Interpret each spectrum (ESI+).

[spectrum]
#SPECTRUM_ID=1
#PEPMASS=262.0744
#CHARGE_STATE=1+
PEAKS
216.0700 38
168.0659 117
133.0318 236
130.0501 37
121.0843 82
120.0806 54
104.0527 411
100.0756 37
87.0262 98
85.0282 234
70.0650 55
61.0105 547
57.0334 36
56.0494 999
Composition C10H16NO5S+; not identified further. Likely class: Carboxylic acids and derivatives. Confidence 0.99. Retention 153 s.
Peak formulas, by exact mass: m/z 56.0494 C3H6N+; m/z 61.0105 C2H5S+; m/z 70.0650 C4H8N+; m/z 85.0282 C4H5O2+; m/z 87.0262 C4H7S+; m/z 104.0527 C4H10NS+; m/z 120.0806 C8H10N+; m/z 133.0318 C5H9O2S+; m/z 168.0659 C8H10NO3+ (C2H6O2S lost)
Candidates for C10H15NO5S [M+H]+, with the chance of each: CSCCC(NC(=O)C1CCC(=O)O1)C(=O)O (in silico), p=0.05; CSCCC(NC(=O)C1=COCCO1)C(=O)O, p=0.05; CSCCC(NC(=O)CCC(=O)C=O)C(=O)O (in silico), p=0.04; other, p=0.86

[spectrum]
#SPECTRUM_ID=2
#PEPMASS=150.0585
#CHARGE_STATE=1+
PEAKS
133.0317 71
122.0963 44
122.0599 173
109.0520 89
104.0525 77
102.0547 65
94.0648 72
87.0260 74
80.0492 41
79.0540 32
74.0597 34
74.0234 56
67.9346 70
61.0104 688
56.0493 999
Tentative: Methionine (C5H11NO2S, [M+H]+), CSCCC(N)C(=O)O, or a close isomer. Retention 154 s.
Peak formulas, by exact mass: m/z 56.0493 C3H6N+ (C2H6O2S lost); m/z 61.0104 C2H5S+ (C3H7NO2 lost); m/z 74.0234 C2H4NO2+ (C3H8S lost); m/z 74.0597 C3H8NO+ (C2H4OS lost); m/z 87.0260 C4H7S+ (CH5NO2 lost); m/z 102.0547 C4H8NO2+ (CH4S lost); m/z 104.0525 C4H10NS+ (CH2O2 lost); m/z 133.0317 C5H9O2S+ (NH3 lost)

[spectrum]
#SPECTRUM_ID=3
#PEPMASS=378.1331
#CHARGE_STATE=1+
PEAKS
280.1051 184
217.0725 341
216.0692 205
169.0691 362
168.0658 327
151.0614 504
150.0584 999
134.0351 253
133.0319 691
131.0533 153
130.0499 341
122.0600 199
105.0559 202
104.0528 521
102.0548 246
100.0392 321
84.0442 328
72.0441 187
C14H24N3O7S+; most likely C14H23N3O7S as [M+H]+. No structure assigned. Likely class: Carboxylic acids and derivatives. Confidence 0.93. Retention 156 s.
Peak formulas, by exact mass: m/z 72.0441 C3H6NO+; m/z 84.0442 C4H6NO+; m/z 100.0392 C4H6NO2+; m/z 102.0548 C4H8NO2+; m/z 104.0528 C4H10NS+; m/z 122.0600 C7H8NO+; m/z 130.0499 C5H8NO3+; m/z 133.0319 C5H9O2S+; m/z 150.0584 C5H12NO2S+; m/z 168.0658 C8H10NO3+; m/z 216.0692 C9H14NO3S+; m/z 217.0725 C12H11NO3+•; m/z 280.1051 C13H16N2O5+•
Candidates for C14H23N3O7S [M+H]+, with the chance of each: CSCCC(NC(=O)CCC(NC(=O)CNC(C)=O)C(=O)O)C(=O)O (in silico), p=0.19; other, p=0.81

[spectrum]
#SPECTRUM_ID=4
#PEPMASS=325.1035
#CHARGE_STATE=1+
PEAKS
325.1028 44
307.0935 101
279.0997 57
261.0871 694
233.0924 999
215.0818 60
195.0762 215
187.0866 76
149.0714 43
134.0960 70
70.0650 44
C14H17N2O7+; most likely C14H16N2O7 as [M+H]+. No structure assigned. Likely class: Carboxylic acids and derivatives. Confidence 0.97. Retention 158 s.
Peak formulas, by exact mass: m/z 70.0650 C4H8N+; m/z 134.0960 C9H12N+; m/z 149.0714 C8H9N2O+; m/z 187.0866 C11H11N2O+; m/z 195.0762 C9H11N2O3+; m/z 215.0818 C12H11N2O2+; m/z 233.0924 C12H13N2O3+ (C2H4O4 lost); m/z 261.0871 C13H13N2O4+ (CH2O2 + H2O lost); m/z 325.1028 C14H17N2O7+ (precursor)

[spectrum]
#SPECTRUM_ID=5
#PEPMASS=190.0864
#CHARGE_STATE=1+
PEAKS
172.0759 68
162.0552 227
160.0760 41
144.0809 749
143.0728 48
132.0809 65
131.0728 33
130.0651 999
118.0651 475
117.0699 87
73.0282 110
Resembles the [M+H]+ spectrum of Indolelactic acid (O=C(O)C(O)Cc1c[nH]c2ccccc12, m/z 206.0812); the precursor differs by -O. That gives C11H11NO2 ([M+H]+). The formula is firmer than the structure. Retention 158 s.
Peak formulas, by exact mass: m/z 117.0699 C9H9+ (C2H3NO2 lost); m/z 118.0651 C8H8N+ (C3H4O2 lost); m/z 130.0651 C9H8N+ (C2H4O2 lost); m/z 132.0809 C9H10N+ (C2H2O2 lost); m/z 144.0809 C10H10N+ (CH2O2 lost); m/z 160.0760 C10H10NO+ (CH2O lost); m/z 172.0759 C11H10NO+ (H2O lost)

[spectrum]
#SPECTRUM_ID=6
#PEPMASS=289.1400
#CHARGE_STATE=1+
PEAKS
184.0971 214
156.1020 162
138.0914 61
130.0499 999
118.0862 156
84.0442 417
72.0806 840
C12H21N2O6+; most likely C12H20N2O6 as [M+H]+. No structure assigned. Likely class: Carboxylic acids and derivatives. Confidence 1.00. Retention 160 s.
Peak formulas, by exact mass: m/z 72.0806 C4H10N+; m/z 84.0442 C4H6NO+; m/z 118.0862 C5H12NO2+; m/z 130.0499 C5H8NO3+; m/z 138.0914 C8H12NO+; m/z 156.1020 C8H14NO2+; m/z 184.0971 C9H14NO3+
Candidates for C12H20N2O6 [M+H]+, with the chance of each: CC(=O)NC(CCC(=O)NC(C(=O)O)C(C)C)C(=O)O (in silico), p=0.22; other, p=0.78

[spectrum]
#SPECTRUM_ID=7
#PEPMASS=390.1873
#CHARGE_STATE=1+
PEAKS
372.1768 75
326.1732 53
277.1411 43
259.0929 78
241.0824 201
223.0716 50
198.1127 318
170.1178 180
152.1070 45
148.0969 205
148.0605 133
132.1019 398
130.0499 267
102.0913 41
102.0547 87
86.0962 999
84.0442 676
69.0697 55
C16H28N3O8+; most likely C16H27N3O8 as [M+H]+. No structure assigned. Confidence 0.99. Retention 160 s.
Peak formulas, by exact mass: m/z 69.0697 C5H9+; m/z 84.0442 C4H6NO+; m/z 86.0962 C5H12N+; m/z 102.0547 C4H8NO2+; m/z 102.0913 C5H12NO+; m/z 130.0499 C5H8NO3+; m/z 132.1019 C6H14NO2+; m/z 148.0605 C5H10NO4+; m/z 148.0969 C6H14NO3+; m/z 152.1070 C9H14NO+; m/z 170.1178 C9H16NO2+; m/z 198.1127 C10H16NO3+; m/z 241.0824 C10H13N2O5+; m/z 259.0929 C10H15N2O6+; m/z 372.1768 C16H26N3O7+ (H2O lost)

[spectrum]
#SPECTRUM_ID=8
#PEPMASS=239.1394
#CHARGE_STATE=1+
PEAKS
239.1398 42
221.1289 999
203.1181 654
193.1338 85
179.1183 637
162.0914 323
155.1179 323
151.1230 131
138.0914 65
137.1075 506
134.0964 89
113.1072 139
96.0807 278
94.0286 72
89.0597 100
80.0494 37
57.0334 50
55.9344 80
C12H19N2O3+; most likely C12H18N2O3 as [M+H]+. No structure assigned. Confidence 0.94. Retention 161 s.
Peak formulas, by exact mass: m/z 57.0334 C3H5O+; m/z 94.0286 C5H4NO+; m/z 96.0807 C6H10N+; m/z 113.1072 C6H13N2+; m/z 134.0964 C9H12N+; m/z 137.1075 C8H13N2+; m/z 138.0914 C8H12NO+; m/z 151.1230 C9H15N2+ (C3H4O3 lost); m/z 155.1179 C8H15N2O+ (C4H4O2 lost); m/z 162.0914 C10H12NO+ (C2H7NO2 lost); m/z 179.1183 C10H15N2O+ (C2H4O2 lost); m/z 193.1338 C11H17N2O+ (CH2O2 lost); m/z 203.1181 C12H15N2O+ (2 H2O lost); m/z 221.1289 C12H17N2O2+ (H2O lost); m/z 239.1398 C12H19N2O3+ (precursor)
Candidates for C12H18N2O3 [M+H]+, with the chance of each: CC(=O)NCCCCn1c(C=O)ccc1CO, p=0.11; 3-[[(3S)-2-oxoazepan-3-yl]iminomethyl]pentane-2,4-dione, CC(=O)C(C=NC1CCCCNC1=O)C(C)=O, p=0.09; CC(=O)NCCCCCn1cccc1C(=O)O (in silico), p=0.05; other, p=0.75

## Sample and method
Source: Amycolatopsis japonicum
Acquired on: Orbitrap ID-X
Preparation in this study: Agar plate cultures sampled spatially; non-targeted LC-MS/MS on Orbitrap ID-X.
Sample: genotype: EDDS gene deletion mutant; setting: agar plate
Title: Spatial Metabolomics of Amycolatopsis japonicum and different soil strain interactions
